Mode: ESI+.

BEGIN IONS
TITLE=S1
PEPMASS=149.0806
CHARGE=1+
55.0546 26 C4H7+ (loss of C2H6O4)
56.9652 13
57.0338 999 C3H5O+ (loss of C3H8O3)
59.0494 149 C3H7O+ (loss of C3H6O3)
73.0285 26 C3H5O2+ (loss of C3H8O2)
75.0441 636 C3H7O2+ (loss of C3H6O2)
83.0492 91 C5H7O+ (loss of CH6O3)
84.0443 14
87.0441 416 C4H7O2+ (loss of C2H6O2)
89.0598 14 C4H9O2+ (loss of C2H4O2)
89.9401 15
101.0597 125 C5H9O2+ (loss of CH4O2)
112.0283 35
112.9911 37
130.9665 16
131.0014 50
131.0703 332 C6H11O3+ (loss of H2O)
149.0809 264 precursor
END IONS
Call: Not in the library, but it fragments like Ethylene glycol diglycidyl ether (C(COCC1CO1)OCC1CO1) offset by -26.0157 = -C2H2. Likely C6H12O4, observed as [M+H]+. The link is tentative. tR 76 s.

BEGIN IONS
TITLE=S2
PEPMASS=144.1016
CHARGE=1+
55.0546 44 C4H7+ (loss of C3H7NO2)
57.0339 30 C3H5O+ (loss of C4H9NO)
70.0652 28 C4H8N+ (loss of C3H6O2)
81.0700 36 C6H9+ (loss of CH5NO2)
84.0808 189 C5H10N+ (loss of C2H4O2)
84.9597 112
85.0285 43 C4H5O2+ (loss of C3H9N)
97.0647 30 C6H9O+ (loss of CH5NO)
98.0601 61 C5H8NO+ (loss of C2H6O)
98.0964 205 C6H12N+ (loss of CH2O2)
99.0439 30 C5H7O2+ (loss of C2H7N)
101.0709 30
112.0280 30
120.0236 50
121.9661 187
126.0549 34
126.0914 42 C7H12NO+ (loss of H2O)
144.1019 999 precursor
END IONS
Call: Ion formula C7H14NO2+; adduct and structure open. Confidence 0.99. tR 76 s.

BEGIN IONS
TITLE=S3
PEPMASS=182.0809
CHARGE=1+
57.0338 51
75.0441 40
89.0599 45
108.9139 50
112.0281 41
113.9637 108
119.0492 135 C8H7O+ (loss of CH5NO2)
123.0440 275 C7H7O2+ (loss of C2H5NO)
136.0757 999 C8H10NO+ (loss of CH2O2)
140.0412 92
141.9588 46
147.0441 193 C9H7O2+ (loss of H2O + NH3)
152.9401 58
154.0499 442
163.0179 101
164.9845 154
165.0547 564 C9H9O3+ (loss of NH3)
182.0802 98 precursor
END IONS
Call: Tentative: Tyrosine (C9H11NO3, [M+H]+), NC(Cc1ccc(O)cc1)C(=O)O, or a close isomer. Belongs to Carboxylic acids and derivatives. tR 78 s.

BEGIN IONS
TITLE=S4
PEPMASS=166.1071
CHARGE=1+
57.0338 224 C3H5O+ (loss of C3H11NO3)
75.0441 318 C3H7O2+ (loss of C3H9NO2)
84.9597 37
87.0441 113 C4H7O2+ (loss of C2H9NO2)
93.0548 38
101.0599 41 C5H9O2+ (loss of CH7NO2)
119.0491 85
120.0808 83
121.0656 32
123.0440 222
124.0476 57
131.0013 68
131.0703 259 C6H11O3+ (loss of H2O + NH3)
146.9737 45
147.0442 59
149.0124 84
149.0809 999 C6H13O4+ (loss of NH3)
166.1081 40 precursor
END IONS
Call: C6H16NO4+; most likely C6H12O4 as [M+NH4]+. No structure assigned. Confidence 0.98. tR 80 s.
Structure candidates for C6H12O4 [M+NH4]+, most likely first: Glycerol 1-propanoate, CCC(=O)OCC(O)CO (0.12); 3-(oxiran-2-ylmethoxy)propane-1,2-diol, OCC(O)COCC1CO1 (0.11); 2-(2-hydroxyethyl)-1,3-dioxan-5-ol, OCCC1OCC(O)CO1 (0.07); [5-(hydroxymethyl)-1,4-dioxan-2-yl]methanol, OCC1COC(CO)CO1 (0.05); not listed (0.65)

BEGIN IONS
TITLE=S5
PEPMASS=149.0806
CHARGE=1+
55.0546 11 C4H7+ (loss of C2H6O4)
57.0338 999 C3H5O+ (loss of C3H8O3)
59.0495 110 C3H7O+ (loss of C3H6O3)
73.0285 25 C3H5O2+ (loss of C3H8O2)
75.0441 641 C3H7O2+ (loss of C3H6O2)
83.0491 59 C5H7O+ (loss of CH6O3)
87.0441 371 C4H7O2+ (loss of C2H6O2)
89.0599 19 C4H9O2+ (loss of C2H4O2)
93.0546 26 C3H9O3+ (loss of C3H4O)
101.0597 80 C5H9O2+ (loss of CH4O2)
112.0282 41
112.9910 26
121.0335 24
130.9662 11
131.0016 29
131.0703 203 C6H11O3+ (loss of H2O)
149.0809 166 precursor
END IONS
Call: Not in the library, but it fragments like Ethylene glycol diglycidyl ether (C(COCC1CO1)OCC1CO1) offset by -26.0157 = -C2H2. So [M+H]+ of C6H12O4. Likely change: C2H2 fewer. The link is tentative. Possibly an in-source product of S4. tR 81 s.

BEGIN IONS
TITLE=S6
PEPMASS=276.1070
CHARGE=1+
84.0444 95 C4H6NO+ (loss of C7H12O6)
84.0807 161 C5H10N+ (loss of C6H8O7)
96.0444 17
98.0601 49 C5H8NO+ (loss of C6H10O6)
126.0549 307 C6H8NO2+ (loss of C5H10O5)
127.0388 31
138.0549 999 C7H8NO2+ (loss of C4H10O5)
144.0656 235 C6H10NO3+ (loss of C5H8O4)
159.0281 43 C6H7O5+ (loss of C5H11NO2)
159.1128 16
164.9848 19
168.0658 113 C8H10NO3+ (loss of C3H8O4)
182.9508 49
184.9479 20
186.0765 52 C8H12NO4+ (loss of C3H6O3)
212.0930 16
240.0862 19
258.0974 40 C11H16NO6+ (loss of H2O)
END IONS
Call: Ion formula C11H18NO7+; adduct and structure open. Class: Organooxygen compounds. Confidence 1.00. tR 85 s.

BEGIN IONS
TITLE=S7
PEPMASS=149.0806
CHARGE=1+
57.0338 999 C3H5O+ (loss of C3H8O3)
59.0494 124 C3H7O+ (loss of C3H6O3)
73.0285 18 C3H5O2+ (loss of C3H8O2)
75.0441 637 C3H7O2+ (loss of C3H6O2)
83.0491 50 C5H7O+ (loss of CH6O3)
87.0441 390 C4H7O2+ (loss of C2H6O2)
89.0599 11 C4H9O2+ (loss of C2H4O2)
93.0550 35 C3H9O3+ (loss of C3H4O)
101.0598 80 C5H9O2+ (loss of CH4O2)
112.0281 19
112.9911 16
113.0598 13 C6H9O2+ (loss of 2 H2O)
130.9669 10
131.0703 246 C6H11O3+ (loss of H2O)
131.9295 16
149.0811 171 precursor
END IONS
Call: Level 3: related to the [M+H]+ ion of Ethylene glycol diglycidyl ether, C(COCC1CO1)OCC1CO1, with -C2H2 (-26.0157 Da). That gives C6H12O4 ([M+H]+). Reads as C2H2 fewer. The link is tentative. tR 86 s.

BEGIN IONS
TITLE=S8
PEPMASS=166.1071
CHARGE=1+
57.0338 170 C3H5O+ (loss of C3H11NO3)
75.0441 237 C3H7O2+ (loss of C3H9NO2)
84.9598 57
87.0440 91 C4H7O2+ (loss of C2H9NO2)
95.0491 90 C6H7O+ (loss of H9NO3)
101.0598 51 C5H9O2+ (loss of CH7NO2)
119.0492 180
120.0524 40
120.0807 65
123.0441 577
124.0477 107
125.9538 41
131.0016 35
131.0703 353 C6H11O3+ (loss of H2O + NH3)
147.0438 137
148.0475 39
149.0125 58
149.0809 999 C6H13O4+ (loss of NH3)
END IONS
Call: C6H16NO4+; most likely C6H12O4 as [M+NH4]+. No structure assigned. Confidence 0.95. tR 86 s.
Structure candidates for C6H12O4 [M+NH4]+, most likely first: Glycerol 1-propanoate, CCC(=O)OCC(O)CO (0.12); 3-(oxiran-2-ylmethoxy)propane-1,2-diol, OCC(O)COCC1CO1 (0.11); 2-(2-hydroxyethyl)-1,3-dioxan-5-ol, OCCC1OCC(O)CO1 (0.07); [5-(hydroxymethyl)-1,4-dioxan-2-yl]methanol, OCC1COC(CO)CO1 (0.05); not listed (0.65)

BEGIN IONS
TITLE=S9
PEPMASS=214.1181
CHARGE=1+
55.0546 83 C4H7+ (loss of C5H9N3O3)
70.0652 24
82.0651 999 C5H8N+ (loss of C4H8N2O3)
100.0755 12
101.0597 53 C5H9O2+ (loss of C4H7N3O)
114.0663 47 C4H8N3O+ (loss of C5H8O2)
115.0502 107 C4H7N2O2+ (loss of C5H9NO)
125.0710 20
131.0017 15
131.9297 68
141.0002 20
149.0121 24
149.9405 97
153.1019 25
158.0271 12
168.0659 19
196.1081 574 C9H14N3O2+ (loss of H2O)
214.1187 696 precursor
END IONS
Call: Best ion formula, uncertain: C9H16N3O3+. Confidence 0.66. tR 88 s.

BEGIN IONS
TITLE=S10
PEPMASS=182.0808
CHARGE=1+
57.0338 22
91.0541 24 C7H7+ (loss of C2H5NO3)
112.0281 44
113.9637 78
119.0491 155 C8H7O+ (loss of CH5NO2)
123.0440 287 C7H7O2+ (loss of C2H5NO)
131.9745 19
136.0757 999 C8H10NO+ (loss of CH2O2)
140.0412 90
141.9585 29
147.0440 167 C9H7O2+ (loss of H2O + NH3)
149.0463 20
154.0498 330
159.9692 27
163.0179 34
164.0709 19
165.0547 574 C9H9O3+ (loss of NH3)
182.0803 62 precursor
END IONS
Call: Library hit: Tyrosine; C9H11NO3; [M+H]+; NC(Cc1ccc(O)cc1)C(=O)O. Stereochemistry is not determined. Compound class: Organic acids and derivatives / Carboxylic acids and derivatives. tR 90 s.

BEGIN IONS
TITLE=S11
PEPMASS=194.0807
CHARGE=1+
102.0548 20
107.9601 10
109.9587 17
116.9634 14
121.0648 15
130.0859 11
131.0012 13
135.0441 11
148.0756 999 C9H10NO+ (loss of CH2O2)
148.9897 26
149.0122 18
150.0914 47 C9H12NO+ (loss of CO2)
164.9845 126
165.9865 36
194.0812 315 precursor
END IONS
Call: Ion formula C10H12NO3+; adduct and structure open. Confidence 0.99. tR 91 s.

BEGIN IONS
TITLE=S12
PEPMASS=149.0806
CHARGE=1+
57.0338 999 C3H5O+ (loss of C3H8O3)
59.0494 119 C3H7O+ (loss of C3H6O3)
73.0286 26 C3H5O2+ (loss of C3H8O2)
75.0441 668 C3H7O2+ (loss of C3H6O2)
83.0491 47 C5H7O+ (loss of CH6O3)
87.0441 381 C4H7O2+ (loss of C2H6O2)
93.0547 48 C3H9O3+ (loss of C3H4O)
101.0598 69 C5H9O2+ (loss of CH4O2)
105.0549 25 C4H9O3+ (loss of C2H4O)
131.0703 237 C6H11O3+ (loss of H2O)
149.0810 153 precursor
END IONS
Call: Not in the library, but it fragments like Ethylene glycol diglycidyl ether (C(COCC1CO1)OCC1CO1) offset by -26.0157 = -C2H2. Likely C6H12O4, observed as [M+H]+. Likely change: C2H2 fewer. Treat the relationship as a lead only. tR 92 s.

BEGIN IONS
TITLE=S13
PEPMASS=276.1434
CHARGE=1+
84.0444 87 C4H6NO+ (loss of C8H16O5)
84.0809 73 C5H10N+ (loss of C7H12O6)
86.0964 154 C5H12N+ (loss of C7H10O6)
98.0601 70 C5H8NO+ (loss of C7H14O5)
126.0549 304 C6H8NO2+ (loss of C6H14O4)
127.0391 65 C6H7O3+ (loss of C6H15NO3)
132.1019 98 C6H14NO2+ (loss of C6H8O4)
138.0549 999 C7H8NO2+ (loss of C5H14O4)
144.0655 207 C6H10NO3+ (loss of C6H12O3)
144.1020 50 C7H14NO2+ (loss of C5H8O4)
159.0274 97
168.0656 122
186.0758 62 C8H12NO4+ (loss of C4H10O2)
212.1279 97 C11H18NO3+ (loss of CH2O2 + H2O)
230.1386 332 C11H20NO4+ (loss of CH2O2)
235.0260 60
258.1333 210 C12H20NO5+ (loss of H2O)
276.1435 104 precursor
END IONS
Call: Ion formula C12H22NO6+; adduct and structure open. Confidence 1.00. tR 94 s.
Structure candidates for C12H23NO7 [M+H-H2O]+, most likely first: CC(C)CC(NC(C=O)C(O)C(O)C(O)CO)C(=O)O (0.24); CC(C)CC(NCC(=O)C(O)C(O)C(O)CO)C(=O)O (0.06); not listed (0.70)

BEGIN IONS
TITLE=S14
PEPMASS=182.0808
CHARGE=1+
57.0338 19
59.0494 16
75.0440 17
89.0597 22
91.0540 26 C7H7+ (loss of C2H5NO3)
112.0280 41
113.9636 62
119.0491 162 C8H7O+ (loss of CH5NO2)
123.0439 273 C7H7O2+ (loss of C2H5NO)
131.9740 18
136.0756 999 C8H10NO+ (loss of CH2O2)
140.0412 86
141.9588 21
147.0440 195 C9H7O2+ (loss of H2O + NH3)
154.0498 275
159.9687 17
163.0181 17
165.0546 541 C9H9O3+ (loss of NH3)
END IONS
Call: Tyrosine, C9H11NO3, [M+H]+, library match (level 2). SMILES NC(Cc1ccc(O)cc1)C(=O)O. (Organic acids and derivatives / Carboxylic acids and derivatives). tR 96 s.

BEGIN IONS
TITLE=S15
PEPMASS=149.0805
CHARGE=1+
57.0338 999 C3H5O+ (loss of C3H8O3)
59.0494 131 C3H7O+ (loss of C3H6O3)
73.0284 31 C3H5O2+ (loss of C3H8O2)
75.0441 688 C3H7O2+ (loss of C3H6O2)
83.0494 46 C5H7O+ (loss of CH6O3)
87.0441 376 C4H7O2+ (loss of C2H6O2)
89.0597 15 C4H9O2+ (loss of C2H4O2)
89.9398 13
93.0550 46 C3H9O3+ (loss of C3H4O)
97.0077 11
101.0596 81 C5H9O2+ (loss of CH4O2)
105.0547 12 C4H9O3+ (loss of C2H4O)
112.9911 29
119.0704 16 C5H11O3+ (loss of CH2O)
130.9667 13
131.0018 29
131.0703 256 C6H11O3+ (loss of H2O)
149.0809 157 precursor
END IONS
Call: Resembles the [M+H]+ spectrum of Ethylene glycol diglycidyl ether (C(COCC1CO1)OCC1CO1, m/z 175.0965); the precursor differs by -C2H2. That gives C6H12O4 ([M+H]+). Probably C2H2 fewer; the site is not known. The formula is firmer than the structure. tR 97 s.

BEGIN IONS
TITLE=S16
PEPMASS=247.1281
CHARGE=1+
72.0808 157 C4H10N+ (loss of C6H9NO5)
84.0445 110 C4H6NO+ (loss of C6H13NO4)
86.0964 999 C5H12N+ (loss of C5H7NO5)
118.0861 195 C5H12NO2+ (loss of C5H7NO3)
149.0122 55
154.9815 29
172.1334 24
172.9788 140
183.1128 545 C9H15N2O2+ (loss of CH2O2 + H2O)
199.0078 61
200.0916 61 C9H14NO4+ (loss of CH5NO)
201.1232 27
205.0379 26
228.1358 97
228.9778 78
229.0201 162
229.1187 139 C10H17N2O4+ (loss of H2O)
247.1298 30 precursor
END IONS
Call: C10H19N2O5+; most likely C10H18N2O5 as [M+H]+. No structure assigned. Class: Carboxylic acids and derivatives. Confidence 0.95. tR 97 s.
Structure candidates for C10H18N2O5 [M+H]+, most likely first: Ile-Asp, CCC(C)C(N)C(=O)NC(CC(=O)O)C(=O)O (0.14); Leu-Asp, CC(C)CC(N)C(=O)NC(CC(=O)O)C(=O)O (0.12); Asp-Ile, CCC(C)C(NC(=O)C(N)CC(=O)O)C(=O)O (0.03); not listed (0.71)

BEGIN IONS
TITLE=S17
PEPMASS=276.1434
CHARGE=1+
86.0964 470 C5H12N+ (loss of C7H10O6)
88.0393 126 C3H6NO2+ (loss of C9H16O4)
97.0284 127 C5H5O2+ (loss of C7H17NO4)
126.0549 238 C6H8NO2+ (loss of C6H14O4)
127.0391 142 C6H7O3+ (loss of C6H15NO3)
132.1019 289 C6H14NO2+ (loss of C6H8O4)
138.0550 739 C7H8NO2+ (loss of C5H14O4)
144.0655 177 C6H10NO3+ (loss of C6H12O3)
144.1017 163 C7H14NO2+ (loss of C5H8O4)
161.0685 106
168.0658 113
210.1129 115 C11H16NO3+ (loss of CH6O3)
212.1281 224 C11H18NO3+ (loss of CH2O2 + H2O)
230.0861 78
230.1385 999 C11H20NO4+ (loss of CH2O2)
248.1499 89 C11H22NO5+ (loss of CO)
258.1334 628 C12H20NO5+ (loss of H2O)
276.1443 278 precursor
END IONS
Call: Ion formula C12H22NO6+; adduct and structure open. Confidence 1.00. tR 100 s.
Structure candidates for C12H23NO7 [M+H-H2O]+, most likely first: CC(C)CC(NC(C=O)C(O)C(O)C(O)CO)C(=O)O (0.25); CC(C)CC(NCC(=O)C(O)C(O)C(O)CO)C(=O)O (0.06); not listed (0.69)

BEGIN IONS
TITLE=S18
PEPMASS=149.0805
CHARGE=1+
57.0338 999 C3H5O+ (loss of C3H8O3)
59.0495 137 C3H7O+ (loss of C3H6O3)
75.0441 764 C3H7O2+ (loss of C3H6O2)
83.0494 54 C5H7O+ (loss of CH6O3)
87.0441 325 C4H7O2+ (loss of C2H6O2)
89.9399 46
90.9033 49
97.0076 41
101.0597 71 C5H9O2+ (loss of CH4O2)
112.9905 58
113.9634 34
119.0704 42 C5H11O3+ (loss of CH2O)
121.0648 40
130.9663 50
131.0014 87
131.0703 230 C6H11O3+ (loss of H2O)
131.9298 55
149.0805 223 precursor
END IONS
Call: Level 3: related to the [M+H]+ ion of Ethylene glycol diglycidyl ether, C(COCC1CO1)OCC1CO1, with -C2H2 (-26.0157 Da). Ion C6H13O4+, neutral C6H12O4. The scaffold is a hypothesis. tR 102 s.

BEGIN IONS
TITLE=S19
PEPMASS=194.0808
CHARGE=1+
58.0654 29
107.9597 11
109.9587 14
121.0649 13
131.0020 11
135.0440 77 C8H7O2+ (loss of C2H5NO)
148.0756 999 C9H10NO+ (loss of CH2O2)
149.0121 17
150.0912 44 C9H12NO+ (loss of CO2)
164.9845 55
165.9865 16
194.0811 320 precursor
END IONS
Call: Ion formula C10H12NO3+; adduct and structure open. Confidence 0.99. tR 103 s.

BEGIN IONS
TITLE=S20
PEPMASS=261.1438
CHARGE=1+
72.0808 30 C4H10N+ (loss of C7H11NO5)
84.0807 80 C5H10N+ (loss of C6H11NO5)
86.0964 999 C5H12N+ (loss of C6H9NO5)
129.1021 18 C6H13N2O+ (loss of C5H8O4)
130.0498 37 C5H8NO3+ (loss of C6H13NO2)
130.0862 67 C6H12NO2+ (loss of C5H9NO3)
131.0016 44
143.1179 42 C7H15N2O+ (loss of C4H6O4)
147.1128 41 C6H15N2O2+ (loss of C5H6O3)
148.0603 197 C5H10NO4+ (loss of C6H11NO)
149.0123 143
167.0228 34
168.9750 36
186.9856 64
214.1437 36
215.1396 46 C10H19N2O3+ (loss of CH2O2)
223.0493 58
243.0554 35
END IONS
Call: Level 3: C11H20N2O5 | [M+H]+ | Leu-Glu or isomer | C(=O)(O)CCC(NC(=O)C(N)CC(C)C)C(=O)O. tR 104 s.

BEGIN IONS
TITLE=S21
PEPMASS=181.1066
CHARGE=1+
57.0338 443 C3H5O+ (loss of C4H12O4)
59.0494 544 C3H7O+ (loss of C4H10O4)
71.0492 698 C4H7O+ (loss of C3H10O4)
75.0441 300 C3H7O2+ (loss of C4H10O3)
83.0492 47 C5H7O+ (loss of C2H10O4)
87.0440 83 C4H7O2+ (loss of C3H10O3)
89.0597 999 C4H9O2+ (loss of C3H8O3)
93.0546 74 C3H9O3+ (loss of C4H8O2)
107.0702 92 C4H11O3+ (loss of C3H6O2)
111.9685 42
131.0703 90 C6H11O3+ (loss of CH6O2)
139.9239 110
140.0419 45
145.0074 92
157.9346 39
158.0484 29
163.0181 276
181.1081 73 precursor
END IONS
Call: C7H17O5+; most likely C7H16O5 as [M+H]+. No structure assigned. Confidence 1.00. tR 105 s.
Structure candidates for C7H16O5 [M+H]+, most likely first: 3-(2-hydroxy-3-methoxypropoxy)propane-1,2-diol, COCC(O)COCC(O)CO (0.16); 3-[(2S)-3-hydroxy-2-methoxypropoxy]propane-1,2-diol, COC(CO)COCC(O)CO (0.12); COCC(CO)OC(CO)CO (in silico) (0.05); 2-(2-hydroxy-3-methoxypropoxy)propane-1,3-diol, COCC(O)COC(CO)CO (0.04); not listed (0.63)

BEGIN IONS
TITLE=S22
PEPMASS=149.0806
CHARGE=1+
56.9652 40
57.0338 999 C3H5O+ (loss of C3H8O3)
59.0494 125 C3H7O+ (loss of C3H6O3)
75.0441 712 C3H7O2+ (loss of C3H6O2)
83.0492 71 C5H7O+ (loss of CH6O3)
87.0441 353 C4H7O2+ (loss of C2H6O2)
89.9400 42
90.9031 51
97.0077 70
101.0597 86 C5H9O2+ (loss of CH4O2)
111.0471 40
112.9910 60
113.9639 41
130.9662 50
131.0018 93
131.0703 250 C6H11O3+ (loss of H2O)
131.9300 61
149.0806 241 precursor
END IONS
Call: Ion formula C6H13O4+; adduct and structure open. Confidence 1.00. tR 108 s.

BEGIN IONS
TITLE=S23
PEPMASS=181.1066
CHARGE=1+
57.0338 490 C3H5O+ (loss of C4H12O4)
59.0495 395 C3H7O+ (loss of C4H10O4)
71.0492 905 C4H7O+ (loss of C3H10O4)
73.0649 42 C4H9O+ (loss of C3H8O4)
75.0441 330 C3H7O2+ (loss of C4H10O3)
83.0491 48 C5H7O+ (loss of C2H10O4)
87.0441 110 C4H7O2+ (loss of C3H10O3)
89.0597 999 C4H9O2+ (loss of C3H8O3)
93.0547 44 C3H9O3+ (loss of C4H8O2)
101.0597 23
107.0702 69 C4H11O3+ (loss of C3H6O2)
131.0702 109 C6H11O3+ (loss of CH6O2)
139.9239 87
140.0419 23
145.0076 76
163.0182 189
163.0968 34
181.1067 27 precursor
END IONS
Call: Ion formula C7H17O5+; adduct and structure open. Class: Glycerolipids. Confidence 1.00. tR 110 s.

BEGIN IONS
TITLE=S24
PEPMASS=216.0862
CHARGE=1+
70.0652 266 C4H8N+ (loss of C5H6O5)
96.0443 237 C5H6NO+ (loss of C4H8O4)
109.0650 39
126.0550 99 C6H8NO2+ (loss of C3H6O3)
130.0502 22
133.9268 221
138.0549 78 C7H8NO2+ (loss of C2H6O3)
142.0500 324 C6H8NO3+ (loss of C3H6O2)
146.9739 102
151.9375 374
152.0706 324 C8H10NO2+ (loss of CH2O2 + H2O)
153.0547 45 C8H9O3+ (loss of CH5NO2)
154.0499 222 C7H8NO3+ (loss of C2H6O2)
170.0813 248 C8H12NO3+ (loss of CH2O2)
174.9540 22
180.0656 234 C9H10NO3+ (loss of 2 H2O)
198.0760 999 C9H12NO4+ (loss of H2O)
216.0875 104 precursor
END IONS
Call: C9H14NO5+; most likely C9H13NO5 as [M+H]+. No structure assigned. Confidence 0.95. tR 110 s.
Structure candidates for C9H13NO5 [M+H]+, most likely first: O=C1C2CCC(O2)C(=O)N1CC(O)CO (0.38); O=C1C2CCC(O2)C(=O)N1C(CO)CO (0.07); CC1CC(=O)N(C(C(=O)O)C(C)O)C1=O (0.04); not listed (0.51)

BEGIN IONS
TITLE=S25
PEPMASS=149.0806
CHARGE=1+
56.9651 36
57.0338 999 C3H5O+ (loss of C3H8O3)
59.0495 124 C3H7O+ (loss of C3H6O3)
75.0441 730 C3H7O2+ (loss of C3H6O2)
83.0491 60 C5H7O+ (loss of CH6O3)
84.0444 41
87.0441 354 C4H7O2+ (loss of C2H6O2)
90.9033 50
97.0076 70
101.0597 102 C5H9O2+ (loss of CH4O2)
111.0471 51
112.9908 44
113.9637 37
130.0082 43
130.9664 41
131.0017 72
131.0703 244 C6H11O3+ (loss of H2O)
149.0811 205 precursor
END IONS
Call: Ion formula C6H13O4+; adduct and structure open. Confidence 1.00. tR 113 s.

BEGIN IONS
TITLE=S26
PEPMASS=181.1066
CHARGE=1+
57.0338 472 C3H5O+ (loss of C4H12O4)
59.0494 454 C3H7O+ (loss of C4H10O4)
71.0492 999 C4H7O+ (loss of C3H10O4)
73.0649 37
75.0441 322 C3H7O2+ (loss of C4H10O3)
83.0492 58 C5H7O+ (loss of C2H10O4)
85.0646 33
87.0441 106 C4H7O2+ (loss of C3H10O3)
89.0597 986 C4H9O2+ (loss of C3H8O3)
93.0549 36
107.0702 65 C4H11O3+ (loss of C3H6O2)
111.9684 65
131.0705 99 C6H11O3+ (loss of CH6O2)
139.9240 110
145.0076 100
151.0176 20
158.0479 19
163.0181 254
END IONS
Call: C7H17O5+; most likely C7H16O5 as [M+H]+. No structure assigned. Confidence 1.00. tR 115 s.
Structure candidates for C7H16O5 [M+H]+, most likely first: 3-(2-hydroxy-3-methoxypropoxy)propane-1,2-diol, COCC(O)COCC(O)CO (0.16); 3-[(2S)-3-hydroxy-2-methoxypropoxy]propane-1,2-diol, COC(CO)COCC(O)CO (0.12); COCC(CO)OC(CO)CO (in silico) (0.05); 2-(2-hydroxy-3-methoxypropoxy)propane-1,3-diol, COCC(O)COC(CO)CO (0.04); not listed (0.63)

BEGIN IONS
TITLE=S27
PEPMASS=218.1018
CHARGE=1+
82.0651 26
98.0600 193 C5H8NO+ (loss of C4H8O4)
108.0806 11
112.0757 14
126.0916 15
128.0706 160 C6H10NO2+ (loss of C3H6O3)
131.0012 16
144.0655 249 C6H10NO3+ (loss of C3H6O2)
149.0120 14
154.0862 104 C8H12NO2+ (loss of CH2O2 + H2O)
156.0655 356 C7H10NO3+ (loss of C2H6O2)
170.0806 20
172.0967 44 C8H14NO3+ (loss of CH2O2)
177.0067 15
182.0811 78 C9H12NO3+ (loss of 2 H2O)
200.0916 999 C9H14NO4+ (loss of H2O)
218.1024 106 precursor
END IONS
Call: C9H16NO5+; most likely C9H15NO5 as [M+H]+. No structure assigned. Confidence 0.88. tR 116 s.

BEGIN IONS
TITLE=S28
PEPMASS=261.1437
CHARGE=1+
84.0446 13
84.0808 12
86.0964 999 C5H12N+ (loss of C6H9NO5)
102.0547 15
112.0753 13
115.0365 16
130.0501 60 C5H8NO3+ (loss of C6H13NO2)
131.0015 35
148.0603 272 C5H10NO4+ (loss of C6H11NO)
149.0122 115
167.0225 36
168.9751 43
169.0471 27
186.9858 78
215.1394 27
223.0489 77
243.1333 32
261.1427 39 precursor
END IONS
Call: Ion formula C11H21N2O5+; adduct and structure open. Confidence 1.00. tR 118 s.

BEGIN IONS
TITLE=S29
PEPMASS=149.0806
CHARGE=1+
56.9651 52
57.0338 999 C3H5O+ (loss of C3H8O3)
59.0494 138 C3H7O+ (loss of C3H6O3)
75.0441 707 C3H7O2+ (loss of C3H6O2)
83.0490 54 C5H7O+ (loss of CH6O3)
87.0441 392 C4H7O2+ (loss of C2H6O2)
88.0756 45
90.9033 78
97.0076 102
101.0596 92 C5H9O2+ (loss of CH4O2)
113.9638 45
120.0236 48
130.0078 72
130.9665 77
131.0017 105
131.0703 265 C6H11O3+ (loss of H2O)
131.9298 64
149.0810 217 precursor
END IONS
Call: Ion formula C6H13O4+; adduct and structure open. Confidence 1.00. tR 119 s.

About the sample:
Source: Pan troglodytes
Mass spectrometer: Q Exactive
Study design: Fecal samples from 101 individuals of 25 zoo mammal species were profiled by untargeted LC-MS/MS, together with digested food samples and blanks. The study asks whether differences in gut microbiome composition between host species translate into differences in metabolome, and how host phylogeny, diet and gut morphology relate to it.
Material: feces
Extract: 50% methanol
Method: LC-MS/MS, Q Exactive, DDA
Dataset: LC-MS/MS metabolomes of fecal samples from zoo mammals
